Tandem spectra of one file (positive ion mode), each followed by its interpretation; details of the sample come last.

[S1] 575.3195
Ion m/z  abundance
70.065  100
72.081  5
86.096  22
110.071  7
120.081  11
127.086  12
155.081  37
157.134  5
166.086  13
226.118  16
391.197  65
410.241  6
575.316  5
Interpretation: Likely formula C28H42N6O7 ([M+H]+, ion C28H43N6O7+). Class: Polypeptides. Estimated probability 0.98. It comes off at 4.2 min.
Fragment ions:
  70.065: C4H8N+
  72.081: C4H10N+
  86.096: C5H12N+
  110.071: C5H8N3+
  120.081: C8H10N+
  127.086: C6H11N2O+
  155.081: C7H11N2O2+
  157.134: C8H17N2O+
  166.086: C9H12NO2+
  226.118: C10H16N3O3+
  391.197: C19H27N4O5+ (loss of C9H16N2O2)
  410.241: C19H32N5O5+ (loss of C9H11NO2)
  575.316: precursor

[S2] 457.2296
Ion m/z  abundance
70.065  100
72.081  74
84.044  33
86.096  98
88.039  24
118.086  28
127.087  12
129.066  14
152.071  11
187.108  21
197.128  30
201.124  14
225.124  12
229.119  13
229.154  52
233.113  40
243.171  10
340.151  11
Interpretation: Likely formula C20H32N4O8 ([M+H]+, ion C20H33N4O8+). Estimated probability 0.97. It comes off at 4.2 min.
Fragment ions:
  70.065: C4H8N+
  72.081: C4H10N+
  84.044: C4H6NO+
  86.096: C5H12N+
  88.039: C3H6NO2+
  118.086: C5H12NO2+
  127.087: C6H11N2O+
  129.066: C5H9N2O2+
  152.071: C8H10NO2+
  187.108: C8H15N2O3+
  197.128: C10H17N2O2+
  201.124: C9H17N2O3+
  225.124: C11H17N2O3+
  229.119: C10H17N2O4+
  229.154: C11H21N2O3+
  233.113: C9H17N2O5+
  243.171: C12H23N2O3+
  340.151: C15H22N3O6+ (loss of C5H11NO2)
Candidates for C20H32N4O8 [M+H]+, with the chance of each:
  CCC(C)C(NC(=O)C1CCC(=O)N1)C(=O)NC(CC(=O)O)C(=O)NC(C(=O)O)C(C)C (in silico) (15%)
  other (85%)

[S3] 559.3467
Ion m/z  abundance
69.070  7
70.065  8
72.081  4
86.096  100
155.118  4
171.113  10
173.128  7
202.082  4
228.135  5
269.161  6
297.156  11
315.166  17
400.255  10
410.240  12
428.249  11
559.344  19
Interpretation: Likely formula C25H46N6O8 ([M+H]+, ion C25H47N6O8+). Class: Carboxylic acids and derivatives. Estimated probability 0.98. It comes off at 4.2 min.
Fragment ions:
  69.070: C5H9+
  70.065: C4H8N+
  72.081: C4H10N+
  86.096: C5H12N+
  155.118: C8H15N2O+
  171.113: C8H15N2O2+
  173.128: C8H17N2O2+
  202.082: C7H12N3O4+
  228.135: C10H18N3O3+
  269.161: C12H21N4O3+
  297.156: C13H21N4O4+
  315.166: C13H23N4O5+
  400.255: C18H34N5O5+ (loss of C7H13NO3)
  410.240: C19H32N5O5+ (loss of C6H15NO3)
  428.249: C19H34N5O6+ (loss of C6H13NO2)
  559.344: precursor

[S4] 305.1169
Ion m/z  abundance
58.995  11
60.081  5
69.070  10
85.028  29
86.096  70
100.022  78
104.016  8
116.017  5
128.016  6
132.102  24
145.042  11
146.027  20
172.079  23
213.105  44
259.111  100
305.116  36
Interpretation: Likely formula C12H20N2O5S ([M+H]+, ion C12H21N2O5S+). Class: Carboxylic acids and derivatives. Estimated probability 1.00. It comes off at 4.3 min.
Fragment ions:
  58.995: C2H3S+
  60.081: C3H10N+
  69.070: C5H9+
  85.028: C4H5O2+
  86.096: C5H12N+
  100.022: C4H6NS+
  104.016: C3H6NOS+
  116.017: C4H6NOS+ (loss of C8H15NO4)
  128.016: C5H6NOS+ (loss of C7H15NO4)
  132.102: C6H14NO2+ (loss of C6H7NO3S)
  145.042: C5H9N2OS+ (loss of C7H12O4)
  146.027: C5H8NO2S+ (loss of C7H13NO3)
  172.079: C8H14NOS+ (loss of C4H7NO4)
  213.105: C10H17N2OS+ (loss of C2H4O4)
  259.111: C11H19N2O3S+ (loss of CH2O2)
  305.116: precursor
Candidates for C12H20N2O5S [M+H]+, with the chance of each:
  CCC(C)C(NC(=O)C1CSCC(C(=O)O)N1)C(=O)O (in silico) (5%)
  CCC(C)C(NC(=O)C1CSC(C)(C(=O)O)N1)C(=O)O (in silico) (4%)
  CCC(C)C(NC(=O)C1(C)NC(C(=O)O)CS1)C(=O)O (in silico) (3%)
  other (88%)

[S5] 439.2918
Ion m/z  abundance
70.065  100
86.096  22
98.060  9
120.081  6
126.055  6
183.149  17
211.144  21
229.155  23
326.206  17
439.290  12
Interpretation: Likely formula C22H38N4O5 ([M+H]+, ion C22H39N4O5+). Class: Polypeptides. Estimated probability 1.00. It comes off at 4.3 min.
Fragment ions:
  70.065: C4H8N+
  86.096: C5H12N+
  98.060: C5H8NO+
  120.081: C8H10N+
  126.055: C6H8NO2+
  183.149: C10H19N2O+
  211.144: C11H19N2O2+
  229.155: C11H21N2O3+
  326.206: C16H28N3O4+ (loss of C6H11NO)
  439.290: precursor
Candidates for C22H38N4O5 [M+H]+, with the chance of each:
  CC(C)CC(N)C(=O)N1CCCC1C(=O)N1CCCC1C(=O)NC(CC(C)C)C(=O)O (4%)
  CCC(C)C(NC(=O)C1CCCN1C(=O)C1CCCN1C(=O)C(N)CC(C)C)C(=O)O (in silico) (4%)
  CCC(C)C(N)C(=O)N1CCCC1C(=O)N1CCCC1C(=O)NC(C(=O)O)C(C)CC (in silico) (3%)
  CCC(C)C(N)C(=O)N1CCCC1C(=O)N1CCCC1C(=O)NC(CC(C)C)C(=O)O (in silico) (3%)
  other (86%)

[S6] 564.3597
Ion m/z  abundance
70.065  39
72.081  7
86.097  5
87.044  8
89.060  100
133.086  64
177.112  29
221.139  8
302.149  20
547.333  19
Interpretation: Composition C24H54NO13+; not identified further. Class: Organooxygen compounds. Estimated probability 1.00. It comes off at 4.3 min.
Fragment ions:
  87.044: C4H7O2+
  89.060: C4H9O2+
  133.086: C6H13O3+
  177.112: C8H17O4+
  221.139: C10H21O5+
  547.333: C24H51O13+ (loss of NH3)

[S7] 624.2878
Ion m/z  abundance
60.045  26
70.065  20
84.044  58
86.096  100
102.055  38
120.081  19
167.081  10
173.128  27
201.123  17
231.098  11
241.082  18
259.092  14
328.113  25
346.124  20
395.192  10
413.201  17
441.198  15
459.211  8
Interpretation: Likely formula C28H41N5O11 ([M+H]+, ion C28H42N5O11+). Class: Polypeptides. Estimated probability 1.00. It comes off at 4.3 min.
Fragment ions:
  60.045: C2H6NO+
  70.065: C4H8N+
  84.044: C4H6NO+
  86.096: C5H12N+
  102.055: C4H8NO2+
  120.081: C8H10N+
  167.081: C8H11N2O2+
  173.128: C8H17N2O2+
  201.123: C9H17N2O3+
  231.098: C9H15N2O5+
  241.082: C10H13N2O5+
  259.092: C10H15N2O6+
  328.113: C25H14N+
  346.124: C13H20N3O8+
  413.201: C17H33O11+
  441.198: C19H29N4O8+ (loss of C9H13NO3)
Candidates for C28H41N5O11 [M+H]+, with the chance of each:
  CC(C)CC(NC(=O)C(CO)NC(=O)C(CCC(=O)O)NC(=O)C(N)CCC(=O)O)C(=O)NC(Cc1ccccc1)C(=O)O (in silico) (10%)
  other (90%)

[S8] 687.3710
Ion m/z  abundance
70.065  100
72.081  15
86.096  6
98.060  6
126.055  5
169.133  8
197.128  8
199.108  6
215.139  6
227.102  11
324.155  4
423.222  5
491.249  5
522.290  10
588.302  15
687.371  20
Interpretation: Likely formula C34H50N6O9 ([M+H]+, ion C34H51N6O9+). Class: Polypeptides. Estimated probability 0.94. It comes off at 4.3 min.
Fragment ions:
  70.065: C4H8N+
  72.081: C4H10N+
  86.096: C5H12N+
  98.060: C5H8NO+
  126.055: C6H8NO2+
  169.133: C9H17N2O+
  197.128: C10H17N2O2+
  199.108: C9H15N2O3+
  215.139: C10H19N2O3+
  227.102: C10H15N2O4+
  324.155: C15H22N3O5+
  423.222: C20H31N4O6+
  491.249: C24H35N4O7+ (loss of C10H16N2O2)
  522.290: C25H40N5O7+ (loss of C9H11NO2)
  588.302: C29H42N5O8+ (loss of C5H9NO)
  687.371: precursor
Candidates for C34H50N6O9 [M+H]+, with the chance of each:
  CC(C)C(N)C(=O)N1CCCC1C(=O)N1CCCC1C(=O)NC(CCC(=O)O)C(=O)NC(C(=O)NC(Cc1ccccc1)C(=O)O)C(C)C (in silico) (11%)
  other (89%)

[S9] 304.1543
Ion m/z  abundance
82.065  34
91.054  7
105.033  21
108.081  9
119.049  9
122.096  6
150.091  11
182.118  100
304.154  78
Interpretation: Level 2: Cocaine | C17H21NO4 | [M+H]+ | COC(=O)C1C(OC(=O)c2ccccc2)CC2CCC1N2C. (Benzenoids > Benzene and substituted derivatives). It comes off at 4.3 min.
Fragment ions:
  82.065: C5H8N+
  91.054: C7H7+
  105.033: C7H5O+ benzoyl
  108.081: C7H10N+ (loss of C10H12O4)
  119.049: C8H7O+ (loss of C9H15NO3)
  122.096: C8H12N+ (loss of C9H10O4)
  150.091: C9H12NO+ (loss of C8H10O3)
  182.118: C10H16NO2+ (*C1CC2CCC(C1C(=O)OC)N2C)
  304.154: precursor

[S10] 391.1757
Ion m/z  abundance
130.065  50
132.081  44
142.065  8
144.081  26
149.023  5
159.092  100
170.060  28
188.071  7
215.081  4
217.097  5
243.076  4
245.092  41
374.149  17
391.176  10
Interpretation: H-trp-trp-oh, C22H22N4O3, [M+H]+, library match (level 2). SMILES c12ccccc1[nH]cc2CC(N)C(=O)NC(Cc1c[nH]c2ccccc12)C(=O)O. It comes off at 4.3 min.
Fragment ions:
  130.065: C9H8N+ indolylmethyl (quinolinium)
  132.081: C9H10N+ (*Cc1c[nH]c2ccccc12)
  142.065: C10H8N+
  144.081: C10H10N+
  159.092: C10H11N2+ tryptophan immonium
  170.060: C11H8NO+
  188.071: C11H10NO2+ (*C(Cc1c[nH]c2ccccc12)C(=O)O)
  215.081: C12H11N2O2+ (loss of C10H12N2O)
  217.097: C12H13N2O2+ (loss of C10H10N2O)
  243.076: C13H11N2O3+ (loss of C9H12N2)
  245.092: C13H13N2O3+ (loss of C9H10N2)
  374.149: C22H20N3O3+ (loss of NH3)
  391.176: precursor

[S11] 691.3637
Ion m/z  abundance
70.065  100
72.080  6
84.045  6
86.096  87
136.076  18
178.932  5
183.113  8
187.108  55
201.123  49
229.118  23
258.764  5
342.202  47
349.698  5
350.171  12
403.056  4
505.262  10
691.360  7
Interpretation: Likely formula C33H50N6O10 ([M+H]+, ion C33H51N6O10+). Estimated probability 0.99. It comes off at 4.3 min.
Fragment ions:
  70.065: C4H8N+
  72.080: C4H10N+
  84.045: C4H6NO+
  86.096: C5H12N+
  136.076: C8H10NO+
  183.113: C9H15N2O2+
  187.108: C8H15N2O3+
  201.123: C9H17N2O3+
  229.118: C10H17N2O4+
  342.202: C16H28N3O5+
  350.171: C17H24N3O5+
  505.262: C20H37N6O9+ (loss of C13H14O)
  691.360: precursor

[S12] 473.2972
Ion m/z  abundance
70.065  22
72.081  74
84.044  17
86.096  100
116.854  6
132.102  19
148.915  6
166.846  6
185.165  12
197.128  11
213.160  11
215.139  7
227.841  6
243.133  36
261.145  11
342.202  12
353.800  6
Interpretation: Likely formula C22H40N4O7 ([M+H]+, ion C22H41N4O7+). Estimated probability 0.99. It comes off at 4.3 min.
Fragment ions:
  70.065: C4H8N+
  72.081: C4H10N+
  84.044: C4H6NO+
  86.096: C5H12N+
  132.102: C6H14NO2+
  185.165: C10H21N2O+
  197.128: C10H17N2O2+
  213.160: C11H21N2O2+
  215.139: C10H19N2O3+
  243.133: C11H19N2O4+
  261.145: C11H21N2O5+
  342.202: C16H28N3O5+ (loss of C6H13NO2)

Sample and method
Organism or sample type: Homo sapiens
MS platform: Q Exactive
Sample: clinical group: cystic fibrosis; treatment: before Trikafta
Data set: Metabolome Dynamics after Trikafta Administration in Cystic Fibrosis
Tags: Cystic fibrosis, TRIKAFTA
Accession: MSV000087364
